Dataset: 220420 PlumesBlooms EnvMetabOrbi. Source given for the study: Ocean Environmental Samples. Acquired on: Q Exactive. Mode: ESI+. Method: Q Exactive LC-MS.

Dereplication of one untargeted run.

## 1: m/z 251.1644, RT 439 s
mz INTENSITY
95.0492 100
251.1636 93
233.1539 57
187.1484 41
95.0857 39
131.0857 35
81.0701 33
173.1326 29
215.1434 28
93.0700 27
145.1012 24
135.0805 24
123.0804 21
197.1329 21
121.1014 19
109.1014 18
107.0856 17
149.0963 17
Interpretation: Composition C15H23O3+; not identified further. Estimated probability 1.00.

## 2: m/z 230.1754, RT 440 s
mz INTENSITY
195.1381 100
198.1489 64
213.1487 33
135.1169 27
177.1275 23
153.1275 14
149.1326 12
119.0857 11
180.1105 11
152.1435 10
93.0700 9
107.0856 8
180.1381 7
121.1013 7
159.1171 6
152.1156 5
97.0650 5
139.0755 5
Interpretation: Composition C12H24NO3+; not identified further. Estimated probability 1.00.

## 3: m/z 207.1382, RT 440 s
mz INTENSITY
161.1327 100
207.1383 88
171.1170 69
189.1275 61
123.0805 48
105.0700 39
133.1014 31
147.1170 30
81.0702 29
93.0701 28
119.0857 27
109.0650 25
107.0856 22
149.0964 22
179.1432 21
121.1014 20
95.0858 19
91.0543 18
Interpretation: Composition C13H19O2+; not identified further. Estimated probability 1.00.

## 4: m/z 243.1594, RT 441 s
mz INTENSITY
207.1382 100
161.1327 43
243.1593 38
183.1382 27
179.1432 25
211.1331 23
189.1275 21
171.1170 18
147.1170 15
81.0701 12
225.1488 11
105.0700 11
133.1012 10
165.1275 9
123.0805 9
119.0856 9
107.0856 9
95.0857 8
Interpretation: Composition C13H23O4+; not identified further. Estimated probability 1.00.

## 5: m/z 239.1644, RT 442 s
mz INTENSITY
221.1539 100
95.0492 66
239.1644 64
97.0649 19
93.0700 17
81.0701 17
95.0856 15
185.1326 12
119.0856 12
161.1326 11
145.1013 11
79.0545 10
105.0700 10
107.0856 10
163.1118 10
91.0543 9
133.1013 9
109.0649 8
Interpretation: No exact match. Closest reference: FA 18:2;O3 ([M+H-2H2O]+ 293.2111), shifted by -54.0470 (-C4H6). Ion formula C14H23O3+. The scaffold is a hypothesis.

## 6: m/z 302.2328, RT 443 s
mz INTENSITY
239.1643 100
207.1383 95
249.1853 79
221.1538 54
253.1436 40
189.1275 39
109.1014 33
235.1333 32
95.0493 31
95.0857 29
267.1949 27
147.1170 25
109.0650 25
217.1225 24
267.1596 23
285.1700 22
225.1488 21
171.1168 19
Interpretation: C16H32NO4+; most likely C16H28O4 as [M+NH4]+. No structure assigned. Estimated probability 0.92.

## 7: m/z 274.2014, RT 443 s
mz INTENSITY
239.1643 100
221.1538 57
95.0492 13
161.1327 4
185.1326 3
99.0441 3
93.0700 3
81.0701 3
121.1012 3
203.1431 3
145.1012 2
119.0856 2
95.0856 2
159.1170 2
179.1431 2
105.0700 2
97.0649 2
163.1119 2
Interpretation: C14H28NO4+; most likely C14H24O4 as [M+NH4]+. No structure assigned. Estimated probability 0.92.

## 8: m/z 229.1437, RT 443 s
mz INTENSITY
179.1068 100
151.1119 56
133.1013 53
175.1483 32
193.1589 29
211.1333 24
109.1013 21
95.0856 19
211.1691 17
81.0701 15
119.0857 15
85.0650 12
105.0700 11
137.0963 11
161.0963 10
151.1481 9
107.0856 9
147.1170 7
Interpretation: C12H21O4+; most likely C12H20O4 as [M+H]+. No structure assigned. Estimated probability 0.96.

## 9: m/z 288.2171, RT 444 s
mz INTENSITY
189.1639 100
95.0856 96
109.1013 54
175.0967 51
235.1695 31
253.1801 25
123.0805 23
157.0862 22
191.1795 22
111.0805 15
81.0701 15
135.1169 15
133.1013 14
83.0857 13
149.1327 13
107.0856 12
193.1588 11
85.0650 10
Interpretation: Composition C15H30NO4+; not identified further. Estimated probability 1.00.

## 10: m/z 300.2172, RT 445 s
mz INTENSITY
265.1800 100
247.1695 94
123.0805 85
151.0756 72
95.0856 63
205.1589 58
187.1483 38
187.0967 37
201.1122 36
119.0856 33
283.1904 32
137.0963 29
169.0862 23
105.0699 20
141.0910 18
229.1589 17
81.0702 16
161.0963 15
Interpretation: Composition C16H30NO4+; not identified further. Estimated probability 1.00.

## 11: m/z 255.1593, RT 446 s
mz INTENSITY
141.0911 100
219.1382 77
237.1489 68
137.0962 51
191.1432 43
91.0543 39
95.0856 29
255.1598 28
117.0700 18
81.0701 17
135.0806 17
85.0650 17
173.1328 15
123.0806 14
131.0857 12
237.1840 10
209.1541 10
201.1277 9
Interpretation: Composition C14H23O4+; not identified further. Estimated probability 1.00.

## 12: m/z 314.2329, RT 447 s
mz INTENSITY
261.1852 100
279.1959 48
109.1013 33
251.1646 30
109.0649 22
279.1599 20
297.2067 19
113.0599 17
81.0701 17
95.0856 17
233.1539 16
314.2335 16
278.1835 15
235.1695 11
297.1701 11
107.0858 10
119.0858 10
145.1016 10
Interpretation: Composition C17H32NO4+; not identified further. Estimated probability 1.00.

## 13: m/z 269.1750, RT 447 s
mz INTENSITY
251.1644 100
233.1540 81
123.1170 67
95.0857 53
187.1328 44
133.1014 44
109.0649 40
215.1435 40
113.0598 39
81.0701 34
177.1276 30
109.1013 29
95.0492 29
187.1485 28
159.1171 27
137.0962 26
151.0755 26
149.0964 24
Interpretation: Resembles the [M+H-H2O]+ spectrum of FA 18:2;O3 (m/z 311.2217); the precursor differs by -C3H6. Ion formula C15H25O4+. Treat the relationship as a lead only.

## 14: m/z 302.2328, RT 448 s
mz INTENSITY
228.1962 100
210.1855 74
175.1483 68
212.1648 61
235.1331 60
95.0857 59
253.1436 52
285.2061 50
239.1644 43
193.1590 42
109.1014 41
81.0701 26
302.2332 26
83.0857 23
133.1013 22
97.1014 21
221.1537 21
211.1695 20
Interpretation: Composition C16H32NO4+; not identified further. Estimated probability 0.97.

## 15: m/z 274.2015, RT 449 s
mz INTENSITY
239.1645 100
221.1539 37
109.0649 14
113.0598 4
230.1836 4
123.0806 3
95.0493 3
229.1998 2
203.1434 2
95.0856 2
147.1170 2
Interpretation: Composition C14H28NO4+; not identified further. Estimated probability 1.00.

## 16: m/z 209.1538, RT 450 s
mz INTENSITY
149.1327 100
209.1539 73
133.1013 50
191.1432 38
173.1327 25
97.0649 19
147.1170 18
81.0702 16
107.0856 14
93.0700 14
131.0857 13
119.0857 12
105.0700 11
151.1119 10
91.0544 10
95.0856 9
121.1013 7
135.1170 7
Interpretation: Composition C13H21O2+; not identified further. Estimated probability 1.00.

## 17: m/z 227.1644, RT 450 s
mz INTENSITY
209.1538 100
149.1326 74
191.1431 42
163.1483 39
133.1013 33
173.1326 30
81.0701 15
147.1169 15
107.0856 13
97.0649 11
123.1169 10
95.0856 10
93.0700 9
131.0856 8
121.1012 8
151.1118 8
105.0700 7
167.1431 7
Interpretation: Composition C13H23O3+; not identified further. Estimated probability 1.00.

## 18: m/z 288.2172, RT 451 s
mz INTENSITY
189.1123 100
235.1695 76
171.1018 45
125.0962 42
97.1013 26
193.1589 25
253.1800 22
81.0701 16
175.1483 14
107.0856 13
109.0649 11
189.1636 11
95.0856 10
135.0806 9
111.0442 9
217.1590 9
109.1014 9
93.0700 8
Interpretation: Composition C15H30NO4+; not identified further. Estimated probability 1.00.

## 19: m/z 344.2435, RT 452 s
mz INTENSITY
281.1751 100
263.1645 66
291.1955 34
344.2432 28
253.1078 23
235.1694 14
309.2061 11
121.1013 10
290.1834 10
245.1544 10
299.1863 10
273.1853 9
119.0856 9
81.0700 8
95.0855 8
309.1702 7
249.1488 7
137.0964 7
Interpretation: C18H34NO5+; most likely C18H30O5 as [M+NH4]+. No structure assigned. Estimated probability 0.97.

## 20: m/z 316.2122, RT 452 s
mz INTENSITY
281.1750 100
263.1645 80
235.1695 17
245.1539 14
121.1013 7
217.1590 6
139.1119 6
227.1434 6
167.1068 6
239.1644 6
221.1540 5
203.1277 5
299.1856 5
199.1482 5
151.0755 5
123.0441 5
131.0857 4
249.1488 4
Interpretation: Composition C16H30NO5+; not identified further. Estimated probability 1.00.

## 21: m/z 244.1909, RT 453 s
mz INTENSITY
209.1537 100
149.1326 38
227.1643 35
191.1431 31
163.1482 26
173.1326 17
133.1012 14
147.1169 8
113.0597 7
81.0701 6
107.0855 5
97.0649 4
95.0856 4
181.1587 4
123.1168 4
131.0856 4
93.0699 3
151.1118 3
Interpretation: Composition C13H26NO3+; not identified further. Estimated probability 1.00.

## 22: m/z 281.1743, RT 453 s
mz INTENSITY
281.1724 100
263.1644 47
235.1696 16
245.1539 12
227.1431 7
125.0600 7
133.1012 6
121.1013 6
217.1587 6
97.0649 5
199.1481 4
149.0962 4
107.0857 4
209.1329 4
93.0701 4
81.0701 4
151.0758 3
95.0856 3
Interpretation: Not annotated.

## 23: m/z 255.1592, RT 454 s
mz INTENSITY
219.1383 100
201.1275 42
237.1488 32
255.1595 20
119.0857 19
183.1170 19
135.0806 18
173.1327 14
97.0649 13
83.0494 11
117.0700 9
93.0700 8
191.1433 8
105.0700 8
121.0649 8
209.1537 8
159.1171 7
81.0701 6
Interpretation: Composition C14H23O4+; not identified further. Estimated probability 1.00.

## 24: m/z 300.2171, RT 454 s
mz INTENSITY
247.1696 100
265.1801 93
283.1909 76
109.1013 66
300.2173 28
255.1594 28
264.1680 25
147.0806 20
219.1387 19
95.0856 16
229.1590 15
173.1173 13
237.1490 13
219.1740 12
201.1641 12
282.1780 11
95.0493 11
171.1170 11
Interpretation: C16H30NO4+; most likely C16H26O4 as [M+NH4]+. No structure assigned. Estimated probability 0.92.

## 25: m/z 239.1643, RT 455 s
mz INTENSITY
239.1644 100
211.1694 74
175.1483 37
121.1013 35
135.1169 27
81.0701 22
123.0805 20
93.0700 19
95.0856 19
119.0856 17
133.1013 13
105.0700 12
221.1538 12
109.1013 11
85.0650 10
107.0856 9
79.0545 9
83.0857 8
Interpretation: Composition C14H23O3+; not identified further. Estimated probability 0.99.

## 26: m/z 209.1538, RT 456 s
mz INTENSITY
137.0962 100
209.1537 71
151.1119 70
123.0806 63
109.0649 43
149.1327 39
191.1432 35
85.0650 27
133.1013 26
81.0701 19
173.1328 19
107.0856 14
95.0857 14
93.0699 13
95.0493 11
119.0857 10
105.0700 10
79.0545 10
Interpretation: Composition C13H21O2+; not identified further. Estimated probability 1.00.

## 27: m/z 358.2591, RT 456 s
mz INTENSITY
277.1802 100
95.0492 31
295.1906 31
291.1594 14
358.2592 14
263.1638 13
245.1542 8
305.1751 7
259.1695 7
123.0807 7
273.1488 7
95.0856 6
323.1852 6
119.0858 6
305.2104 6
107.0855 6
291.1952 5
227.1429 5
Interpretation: C19H36NO5+; most likely C19H32O5 as [M+NH4]+. No structure assigned. Estimated probability 0.93.
Structure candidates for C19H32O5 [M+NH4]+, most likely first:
- 0.10 COC(=O)CCCCCCCCCCC1(OC)OC(=O)C(C)=C1C
- 0.07 CCOC(=O)CCCCCCCCCCC1(O)OC(=O)C(C)=C1C (in silico)
- 0.83 something else

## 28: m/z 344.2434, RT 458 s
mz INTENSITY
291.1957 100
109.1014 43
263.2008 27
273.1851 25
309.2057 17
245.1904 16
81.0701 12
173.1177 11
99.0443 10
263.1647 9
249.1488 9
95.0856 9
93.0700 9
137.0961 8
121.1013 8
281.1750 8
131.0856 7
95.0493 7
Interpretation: Composition C18H34NO5+; not identified further. Estimated probability 1.00.

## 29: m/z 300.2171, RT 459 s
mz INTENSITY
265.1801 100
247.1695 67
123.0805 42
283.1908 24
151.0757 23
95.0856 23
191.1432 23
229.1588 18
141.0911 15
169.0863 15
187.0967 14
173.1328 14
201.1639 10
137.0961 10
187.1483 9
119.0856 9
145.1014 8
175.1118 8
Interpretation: C16H30NO4+; most likely C16H26O4 as [M+NH4]+. No structure assigned. Estimated probability 0.97.
